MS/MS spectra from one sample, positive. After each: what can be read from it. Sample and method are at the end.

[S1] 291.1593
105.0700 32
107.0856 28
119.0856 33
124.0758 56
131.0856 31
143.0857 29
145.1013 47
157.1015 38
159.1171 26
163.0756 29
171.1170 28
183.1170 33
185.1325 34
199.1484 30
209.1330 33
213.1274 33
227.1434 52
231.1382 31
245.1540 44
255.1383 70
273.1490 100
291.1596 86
Fragments: 273.1490 C17H21O3+, 255.1383 C17H19O2+. Ion formula C17H23O4+; adduct and structure open. Retention 6.9 min.

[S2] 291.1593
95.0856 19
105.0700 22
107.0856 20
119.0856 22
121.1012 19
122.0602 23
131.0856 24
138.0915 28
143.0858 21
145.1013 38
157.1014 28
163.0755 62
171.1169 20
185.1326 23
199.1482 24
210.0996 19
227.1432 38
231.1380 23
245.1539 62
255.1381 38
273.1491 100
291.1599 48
Assigned ions: 273.1491 C17H21O3+, 245.1539 C16H21O2+, 227.1432 C16H19O+, 163.0755 C10H11O2+. Ion formula C17H23O4+; adduct and structure open. Retention 6.7 min.

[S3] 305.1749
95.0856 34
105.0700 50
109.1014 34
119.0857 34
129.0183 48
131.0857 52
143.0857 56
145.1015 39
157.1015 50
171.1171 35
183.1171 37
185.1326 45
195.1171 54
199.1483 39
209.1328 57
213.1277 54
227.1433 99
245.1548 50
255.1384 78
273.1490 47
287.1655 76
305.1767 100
Assigned ions: 255.1384 C17H19O2+, 227.1433 C16H19O+, 213.1277 C15H17O+, 209.1328 C16H17+, 195.1171 C15H15+, 143.0857 C11H11+. Ion formula C18H25O4+; adduct and structure open. Retention 6.7 min.

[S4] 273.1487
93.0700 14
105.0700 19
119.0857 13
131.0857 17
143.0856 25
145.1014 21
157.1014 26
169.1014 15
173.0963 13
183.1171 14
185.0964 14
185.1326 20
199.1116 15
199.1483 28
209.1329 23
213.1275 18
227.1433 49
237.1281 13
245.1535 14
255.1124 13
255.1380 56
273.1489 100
Fragments: 255.1380 C17H19O2+, 227.1433 C16H19O+, 199.1483 C15H19+. Ion formula C17H21O3+; adduct and structure open. Retention 6.7 min.

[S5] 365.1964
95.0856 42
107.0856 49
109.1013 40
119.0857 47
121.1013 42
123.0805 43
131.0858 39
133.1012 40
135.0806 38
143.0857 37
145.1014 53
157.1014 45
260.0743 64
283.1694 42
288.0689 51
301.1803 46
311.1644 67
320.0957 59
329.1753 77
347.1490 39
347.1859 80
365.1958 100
Fragments: 347.1859 C20H27O5+, 329.1753 C20H25O4+, 311.1644 C20H23O3+, 145.1014 C11H13+. Ion C20H29O6+, likely [M+H]+ of C20H28O6; structure open. Retention 6.8 min.

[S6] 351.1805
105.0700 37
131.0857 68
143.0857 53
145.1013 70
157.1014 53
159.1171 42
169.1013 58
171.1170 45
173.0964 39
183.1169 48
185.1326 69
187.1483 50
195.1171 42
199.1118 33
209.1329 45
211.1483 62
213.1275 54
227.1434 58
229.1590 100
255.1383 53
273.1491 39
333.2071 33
Main product ions: 229.1590 C16H21O+, 145.1013 C11H13+. Ion formula C19H27O6+; adduct and structure open. Retention 6.9 min.

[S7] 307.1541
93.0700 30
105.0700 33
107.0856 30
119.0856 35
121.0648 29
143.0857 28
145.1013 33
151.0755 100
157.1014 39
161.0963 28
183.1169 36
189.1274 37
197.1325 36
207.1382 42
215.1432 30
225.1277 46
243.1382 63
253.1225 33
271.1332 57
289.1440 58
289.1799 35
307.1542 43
Fragment formulas: 289.1440 C17H21O4+, 243.1382 C16H19O2+, 151.0755 C9H11O2+. Ion C17H23O5+, likely [M+H]+ of C17H22O5; structure open. Retention 6.7 min.

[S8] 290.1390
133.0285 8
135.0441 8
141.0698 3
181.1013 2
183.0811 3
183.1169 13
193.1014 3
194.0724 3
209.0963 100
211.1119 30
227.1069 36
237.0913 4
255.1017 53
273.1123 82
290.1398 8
Fragments: 273.1123 C16H17O4+, 255.1017 C16H15O3+, 227.1069 C15H15O2+, 211.1119 C15H15O+, 209.0963 C15H13O+, 183.1169 C14H15+. Ion C16H20NO4+, likely [M+NH4]+ of C16H16O4; structure open. Retention 6.6 min.

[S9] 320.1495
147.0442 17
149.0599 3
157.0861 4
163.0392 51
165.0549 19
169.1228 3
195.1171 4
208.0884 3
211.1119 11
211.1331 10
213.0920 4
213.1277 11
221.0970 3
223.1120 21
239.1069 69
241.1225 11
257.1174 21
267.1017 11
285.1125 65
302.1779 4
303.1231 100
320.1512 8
Fragments: 303.1231 C17H19O5+, 285.1125 C17H17O4+, 257.1174 C16H17O3+, 239.1069 C16H15O2+, 223.1120 C16H15O+, 163.0392 C9H7O3+. Ion C17H22NO5+, likely [M+NH4]+ of C17H18O5; structure open. Retention 6.8 min.

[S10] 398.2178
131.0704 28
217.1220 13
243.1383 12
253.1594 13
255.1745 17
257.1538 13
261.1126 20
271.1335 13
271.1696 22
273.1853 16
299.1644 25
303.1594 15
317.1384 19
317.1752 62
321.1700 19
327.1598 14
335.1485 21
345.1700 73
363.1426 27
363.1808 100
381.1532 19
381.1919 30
Fragments: 381.1919 C20H29O7+, 363.1808 C20H27O6+, 345.1700 C20H25O5+, 317.1752 C19H25O4+. Ion C20H32NO7+, likely [M+NH4]+ of C20H28O7; structure open. Retention 6.6 min.

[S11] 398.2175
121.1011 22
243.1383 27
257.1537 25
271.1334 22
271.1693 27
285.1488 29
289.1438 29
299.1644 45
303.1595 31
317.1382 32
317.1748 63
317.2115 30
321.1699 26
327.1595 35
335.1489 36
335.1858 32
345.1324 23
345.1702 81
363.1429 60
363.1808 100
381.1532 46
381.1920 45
Ion C20H32NO7+, likely [M+NH4]+ of C20H28O7; structure open. Retention 6.7 min.

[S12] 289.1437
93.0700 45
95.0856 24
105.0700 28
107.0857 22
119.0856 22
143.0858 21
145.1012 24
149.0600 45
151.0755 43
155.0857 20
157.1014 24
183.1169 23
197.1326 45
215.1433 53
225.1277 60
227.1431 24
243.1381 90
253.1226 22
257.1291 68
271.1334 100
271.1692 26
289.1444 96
Fragment formulas: 271.1334 C17H19O3+, 243.1381 C16H19O2+, 225.1277 C16H17O+. Ion formula C17H21O4+; adduct and structure open. Retention 6.8 min.

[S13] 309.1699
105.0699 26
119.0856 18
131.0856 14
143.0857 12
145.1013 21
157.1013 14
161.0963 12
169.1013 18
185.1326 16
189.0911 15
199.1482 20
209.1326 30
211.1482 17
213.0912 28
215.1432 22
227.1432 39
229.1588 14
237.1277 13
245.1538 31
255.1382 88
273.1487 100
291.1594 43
Main product ions: 291.1594 C17H23O4+, 273.1487 C17H21O3+, 255.1382 C17H19O2+, 245.1538 C16H21O2+, 227.1432 C16H19O+, 213.0912 C14H13O2+. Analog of 5,8-Dihydroxy-3,5,8-trimethyl-4a,5,6,7,7a,8,9,9a-octahydroazuleno[6,5-b]furan-2(4H)-one (CC1=C2CC3C(CCC3(C)O)C(C)(O)CC2OC1=O); mass difference +42.0106, +C2H2O. Likely C17H24O5, observed as [M+H]+. The link is tentative. Retention 6.8 min.

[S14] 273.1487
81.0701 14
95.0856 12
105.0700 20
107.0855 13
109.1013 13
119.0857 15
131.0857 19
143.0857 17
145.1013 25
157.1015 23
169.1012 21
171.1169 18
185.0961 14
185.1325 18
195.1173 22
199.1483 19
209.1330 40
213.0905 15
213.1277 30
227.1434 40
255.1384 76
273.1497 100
Assigned ions: 255.1384 C17H19O2+, 227.1434 C16H19O+. Ion formula C17H21O3+; adduct and structure open. Retention 6.8 min.

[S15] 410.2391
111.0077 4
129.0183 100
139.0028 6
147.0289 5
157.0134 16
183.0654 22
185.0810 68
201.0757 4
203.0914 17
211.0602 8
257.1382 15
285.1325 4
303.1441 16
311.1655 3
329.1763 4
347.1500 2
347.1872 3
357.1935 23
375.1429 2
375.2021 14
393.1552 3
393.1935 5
Peaks explained: 375.2021 C18H31O8+, 203.0914 C9H15O5+, 185.0810 C9H13O4+, 183.0654 C9H11O4+, 157.0134 C6H5O5+, 129.0183 C5H5O4+. Ion C18H36NO9+, likely [M+NH4]+ of C18H32O9; structure open. Likely class: Carboxylic acids and derivatives. Retention 6.8 min.

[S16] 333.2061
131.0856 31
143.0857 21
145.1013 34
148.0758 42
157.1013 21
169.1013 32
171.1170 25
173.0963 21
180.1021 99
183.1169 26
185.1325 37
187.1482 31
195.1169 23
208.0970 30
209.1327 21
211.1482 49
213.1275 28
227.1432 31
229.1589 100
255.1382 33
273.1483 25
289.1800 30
Fragments: 229.1589 C16H21O+, 211.1482 C16H19+, 185.1325 C14H17+. Ion formula C20H29O4+; adduct and structure open. Retention 6.9 min.

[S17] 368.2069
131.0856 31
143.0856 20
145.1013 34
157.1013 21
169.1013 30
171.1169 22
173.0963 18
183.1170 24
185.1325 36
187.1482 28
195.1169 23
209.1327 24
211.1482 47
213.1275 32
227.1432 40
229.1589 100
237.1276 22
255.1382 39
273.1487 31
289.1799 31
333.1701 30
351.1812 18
Assigned ions: 255.1382 C17H19O2+, 229.1589 C16H21O+, 227.1432 C16H19O+, 211.1482 C16H19+, 185.1325 C14H17+, 145.1013 C11H13+. Ion C19H30NO6+, likely [M+NH4]+ of C19H26O6; structure open. Retention 6.9 min.

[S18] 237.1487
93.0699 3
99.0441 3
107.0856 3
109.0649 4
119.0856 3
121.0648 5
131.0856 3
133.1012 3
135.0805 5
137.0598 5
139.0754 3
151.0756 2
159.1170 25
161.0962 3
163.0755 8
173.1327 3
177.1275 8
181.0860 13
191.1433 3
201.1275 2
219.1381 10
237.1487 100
Fragments: 219.1381 C14H19O2+, 181.0860 C10H13O3+, 159.1170 C12H15+. Ion C14H21O3+, likely [M+H]+ of C14H20O3; structure open. Retention 6.6 min.

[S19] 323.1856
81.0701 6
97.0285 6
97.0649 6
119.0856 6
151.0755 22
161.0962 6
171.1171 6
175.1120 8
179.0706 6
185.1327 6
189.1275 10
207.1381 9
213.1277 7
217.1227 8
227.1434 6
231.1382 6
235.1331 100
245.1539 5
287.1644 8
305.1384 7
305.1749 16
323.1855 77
Ion formula C18H27O5+; adduct and structure open. Retention 6.8 min.

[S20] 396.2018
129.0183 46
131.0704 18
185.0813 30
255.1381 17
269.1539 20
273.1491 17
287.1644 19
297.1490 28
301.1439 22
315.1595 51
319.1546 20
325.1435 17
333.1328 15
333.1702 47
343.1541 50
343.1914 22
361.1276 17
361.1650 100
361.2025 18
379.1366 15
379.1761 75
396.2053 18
Fragment formulas: 379.1761 C20H27O7+, 361.1650 C20H25O6+, 343.1541 C20H23O5+, 333.1702 C19H25O5+, 315.1595 C19H23O4+, 129.0183 C5H5O4+. Ion C20H30NO7+, likely [M+NH4]+ of C20H26O7; structure open. Retention 6.7 min.

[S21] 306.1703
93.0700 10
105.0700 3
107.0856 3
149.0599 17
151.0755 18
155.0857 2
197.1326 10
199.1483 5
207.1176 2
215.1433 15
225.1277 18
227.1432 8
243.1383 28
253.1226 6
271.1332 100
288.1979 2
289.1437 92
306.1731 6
Peaks explained: 289.1437 C17H21O4+, 271.1332 C17H19O3+, 243.1383 C16H19O2+, 225.1277 C16H17O+. Ion C17H24NO4+, likely [M+NH4]+ of C17H20O4; structure open. Retention 6.8 min.

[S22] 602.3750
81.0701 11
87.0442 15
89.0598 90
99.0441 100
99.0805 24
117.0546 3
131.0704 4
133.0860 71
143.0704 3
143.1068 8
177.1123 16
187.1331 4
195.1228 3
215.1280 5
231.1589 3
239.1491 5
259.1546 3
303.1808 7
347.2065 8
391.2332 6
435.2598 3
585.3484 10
Main product ions: 99.0441 C5H7O2+, 89.0598 C4H9O2+. Ion C27H56NO13+, likely [M+NH4]+ of C27H52O13; structure open. Retention 6.8 min.

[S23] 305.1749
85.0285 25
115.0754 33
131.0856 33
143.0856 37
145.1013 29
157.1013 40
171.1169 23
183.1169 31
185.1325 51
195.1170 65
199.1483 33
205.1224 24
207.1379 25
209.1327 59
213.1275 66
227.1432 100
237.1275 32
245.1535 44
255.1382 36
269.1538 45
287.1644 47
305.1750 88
Fragment formulas: 227.1432 C16H19O+, 213.1275 C15H17O+, 195.1170 C15H15+. Ion formula C18H25O4+; adduct and structure open. Retention 6.8 min.

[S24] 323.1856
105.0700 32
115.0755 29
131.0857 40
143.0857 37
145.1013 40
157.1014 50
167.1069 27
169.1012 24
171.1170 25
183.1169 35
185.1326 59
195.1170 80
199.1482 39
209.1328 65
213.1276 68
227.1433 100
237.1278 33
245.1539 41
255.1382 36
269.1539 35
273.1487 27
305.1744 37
Peaks explained: 227.1433 C16H19O+, 213.1276 C15H17O+, 195.1170 C15H15+. Ion formula C18H27O5+; adduct and structure open. Retention 6.9 min.

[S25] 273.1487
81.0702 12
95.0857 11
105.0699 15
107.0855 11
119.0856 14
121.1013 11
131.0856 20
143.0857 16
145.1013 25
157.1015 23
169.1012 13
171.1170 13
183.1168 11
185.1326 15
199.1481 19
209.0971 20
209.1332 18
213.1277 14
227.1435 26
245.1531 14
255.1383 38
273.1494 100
Peaks explained: 255.1383 C17H19O2+, 227.1435 C16H19O+, 209.0971 C15H13O+, 157.1015 C12H13+, 145.1013 C11H13+, 131.0856 C10H11+. Ion formula C17H21O3+; adduct and structure open. Retention 6.6 min.

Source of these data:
Source given for the study: environmental samples
Acquired on: Q Exactive
Study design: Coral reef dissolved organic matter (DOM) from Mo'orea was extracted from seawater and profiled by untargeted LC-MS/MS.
Method: Q Exactive LC-MS/MS, PPL extract
Setting: coral reef, Mo'orea
Material: seawater DOM (PPL extract)
Study: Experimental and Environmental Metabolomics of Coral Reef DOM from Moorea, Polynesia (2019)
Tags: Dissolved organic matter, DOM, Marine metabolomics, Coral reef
